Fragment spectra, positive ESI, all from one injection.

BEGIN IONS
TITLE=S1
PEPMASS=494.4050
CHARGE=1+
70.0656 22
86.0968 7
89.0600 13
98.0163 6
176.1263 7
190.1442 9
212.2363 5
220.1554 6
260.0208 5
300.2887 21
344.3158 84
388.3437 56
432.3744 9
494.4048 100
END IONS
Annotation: C26H56NO7+; most likely C26H55NO7 as [M+H]+. No structure assigned. tR 4.3 min.
Chance of each structure for C26H55NO7 [M+H]+: CCCCCCCCCCCCN(CCOCCOCCO)CCOCCOCCOCCO (in silico), p=22% | none of these, p=78%
Peaks: 70.0656 C4H8N+ | 86.0968 C5H12N+ | 190.1442 C9H20NO3+ | 220.1554 C10H22NO4+ | 344.3158 C20H42NO3+ | 388.3437 C22H46NO4+ | 494.4048 C26H56NO7+ (precursor)

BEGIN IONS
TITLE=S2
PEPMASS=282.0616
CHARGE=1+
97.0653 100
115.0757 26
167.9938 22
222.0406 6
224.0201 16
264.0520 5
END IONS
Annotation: C13H16NO2S2+; most likely C13H15NO2S2 as [M+H]+. No structure assigned. Likely class: Benzothiazoles. tR 4.4 min.
Chance of each structure for C13H15NO2S2 [M+H]+: CC(=O)CC(O)CCSc1nc2ccccc2s1 (in silico), p=7% | CC(=O)CC(C)(O)CSc1nc2ccccc2s1 (in silico), p=5% | none of these, p=88%
Peaks: 97.0653 C6H9O+ | 115.0757 C6H11O2+ | 167.9938 C7H6NS2+ | 222.0406 C11H12NS2+ | 224.0201 C10H10NOS2+ | 264.0520 C13H14NOS2+

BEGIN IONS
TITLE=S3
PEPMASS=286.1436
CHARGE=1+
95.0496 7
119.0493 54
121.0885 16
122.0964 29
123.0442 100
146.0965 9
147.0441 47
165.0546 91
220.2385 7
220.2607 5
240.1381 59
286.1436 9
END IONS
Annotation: Level 3: related to the [M+H]+ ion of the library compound, O=C(Cc1ccccc1)NC(Cc1ccc(O)cc1)C(=O)O, with +H2 -O (-13.9793 Da). So [M+H]+ of C17H19NO3. Reads as a carbonyl reduced to CH2. Treat the relationship as a lead only. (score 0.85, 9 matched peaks). tR 4.4 min.
Peaks: 95.0496 C6H7O+ | 119.0493 C8H7O+ | 122.0964 C8H12N+ | 123.0442 C7H7O2+ | 147.0441 C9H7O2+ | 165.0546 C9H9O3+ | 240.1381 C16H18NO+ | 286.1436 C17H20NO3+ (precursor)

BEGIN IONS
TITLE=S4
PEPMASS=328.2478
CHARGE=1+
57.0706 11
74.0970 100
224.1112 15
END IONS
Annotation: Composition C18H34NO4+; not identified further. tR 4.4 min.
Peaks: 57.0706 C4H9+ | 74.0970 C4H12N+

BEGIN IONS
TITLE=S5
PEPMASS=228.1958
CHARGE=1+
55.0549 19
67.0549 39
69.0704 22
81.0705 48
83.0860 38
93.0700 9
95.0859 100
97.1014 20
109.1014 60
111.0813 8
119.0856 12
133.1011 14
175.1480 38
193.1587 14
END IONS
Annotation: Composition C13H26NO2+; not identified further. tR 4.4 min.
Peaks: 55.0549 C4H7+ | 67.0549 C5H7+ | 69.0704 C5H9+ | 81.0705 C6H9+ | 83.0860 C6H11+ | 93.0700 C7H9+ | 95.0859 C7H11+ | 97.1014 C7H13+ | 109.1014 C8H13+ | 111.0813 C7H11O+ | 119.0856 C9H11+ | 133.1011 C10H13+ | 175.1480 C13H19+ | 193.1587 C13H21O+

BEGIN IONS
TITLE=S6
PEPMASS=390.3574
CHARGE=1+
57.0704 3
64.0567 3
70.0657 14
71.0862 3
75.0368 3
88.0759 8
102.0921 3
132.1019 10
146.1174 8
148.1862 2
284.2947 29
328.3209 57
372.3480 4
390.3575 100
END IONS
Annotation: Composition C22H48NO4+; not identified further. Likely class: Organonitrogen compounds. tR 4.7 min.
Peaks: 57.0704 C4H9+ | 70.0657 C4H8N+ | 71.0862 C5H11+ | 88.0759 C4H10NO+ | 102.0921 C5H12NO+ | 132.1019 C6H14NO2+ | 146.1174 C7H16NO2+ | 284.2947 C18H38NO+ | 328.3209 C20H42NO2+ | 372.3480 C22H46NO3+ | 390.3575 C22H48NO4+ (precursor)

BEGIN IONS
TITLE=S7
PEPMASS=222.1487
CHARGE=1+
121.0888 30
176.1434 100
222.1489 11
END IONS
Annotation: Composition C13H20NO2+; not identified further. Likely class: Carboxylic acids and derivatives. tR 4.7 min.
Peaks: 121.0888 C8H11N+• | 176.1434 C12H18N+ | 222.1489 C13H20NO2+ (precursor)

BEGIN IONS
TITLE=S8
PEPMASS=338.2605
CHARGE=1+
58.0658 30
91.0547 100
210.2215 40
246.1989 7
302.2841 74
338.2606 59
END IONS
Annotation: Composition C21H37ClN+; not identified further. Likely class: Benzene and substituted derivatives. tR 4.8 min.
Peaks: 58.0658 C3H8N+ | 91.0547 C7H7+ | 210.2215 C14H28N+ | 246.1989 C14H29ClN+ | 302.2841 C21H36N+ | 338.2606 C21H37ClN+ (precursor)

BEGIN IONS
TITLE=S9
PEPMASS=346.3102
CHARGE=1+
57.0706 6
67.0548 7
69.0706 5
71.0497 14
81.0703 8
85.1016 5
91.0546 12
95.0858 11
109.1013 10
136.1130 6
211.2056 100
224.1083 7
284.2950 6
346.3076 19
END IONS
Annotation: C23H40NO+; most likely C23H40NO as [M]+. No structure assigned. Likely class: Benzene and substituted derivatives. tR 4.8 min.
Chance of each structure for C23H40NO [M]+: CCCCCCCCCCC(=O)CCC[N+](C)(C)Cc1ccccc1 (in silico), p=17% | none of these, p=83%
Peaks: 57.0706 C4H9+ | 67.0548 C5H7+ | 69.0706 C5H9+ | 71.0497 C4H7O+ | 81.0703 C6H9+ | 85.1016 C6H13+ | 91.0546 C7H7+ | 95.0858 C7H11+ | 109.1013 C8H13+ | 136.1130 C9H14N+ | 211.2056 C14H27O+ | 346.3076 C23H40NO+ (precursor)

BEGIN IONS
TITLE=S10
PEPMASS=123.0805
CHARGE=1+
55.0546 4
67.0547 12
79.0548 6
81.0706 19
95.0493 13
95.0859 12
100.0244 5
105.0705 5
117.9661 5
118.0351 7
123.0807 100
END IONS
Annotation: Composition C8H11O+; not identified further. tR 4.9 min.
Peaks: 55.0546 C4H7+ | 67.0547 C5H7+ | 79.0548 C6H7+ | 81.0706 C6H9+ | 95.0493 C6H7O+ | 95.0859 C7H11+ | 105.0705 C8H9+ | 123.0807 C8H11O+ (precursor)

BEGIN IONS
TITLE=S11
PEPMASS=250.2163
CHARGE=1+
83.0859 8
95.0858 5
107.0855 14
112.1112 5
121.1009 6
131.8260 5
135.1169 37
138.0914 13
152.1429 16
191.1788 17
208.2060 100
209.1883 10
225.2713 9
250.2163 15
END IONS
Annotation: Composition C16H28NO+; not identified further. tR 4.9 min.
Peaks: 83.0859 C6H11+ | 95.0858 C7H11+ | 107.0855 C8H11+ | 121.1009 C9H13+ | 135.1169 C10H15+ | 138.0914 C8H12NO+ | 152.1429 C10H18N+ | 208.2060 C14H26N+ | 250.2163 C16H28NO+ (precursor)

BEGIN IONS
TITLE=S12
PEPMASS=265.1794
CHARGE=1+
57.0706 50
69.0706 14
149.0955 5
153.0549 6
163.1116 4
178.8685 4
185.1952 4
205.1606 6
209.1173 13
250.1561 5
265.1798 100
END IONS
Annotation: C16H25O3+; most likely C16H24O3 as [M+H]+. No structure assigned. tR 4.9 min.
Peaks: 57.0706 C4H9+ | 69.0706 C5H9+ | 149.0955 C10H13O+ | 153.0549 C8H9O3+ | 163.1116 C11H15O+ | 209.1173 C12H17O3+ | 250.1561 C15H22O3+• | 265.1798 C16H25O3+ (precursor)

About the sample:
The study covers: Botrytis cinerea, Bacillus subtilis
Instrument: Q Exactive HF
Study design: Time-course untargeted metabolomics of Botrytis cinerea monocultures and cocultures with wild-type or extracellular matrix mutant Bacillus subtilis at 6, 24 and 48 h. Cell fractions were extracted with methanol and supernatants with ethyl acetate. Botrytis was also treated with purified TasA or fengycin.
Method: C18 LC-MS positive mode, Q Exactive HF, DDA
Study: Botrytis-Bacillus - Interaction
MassIVE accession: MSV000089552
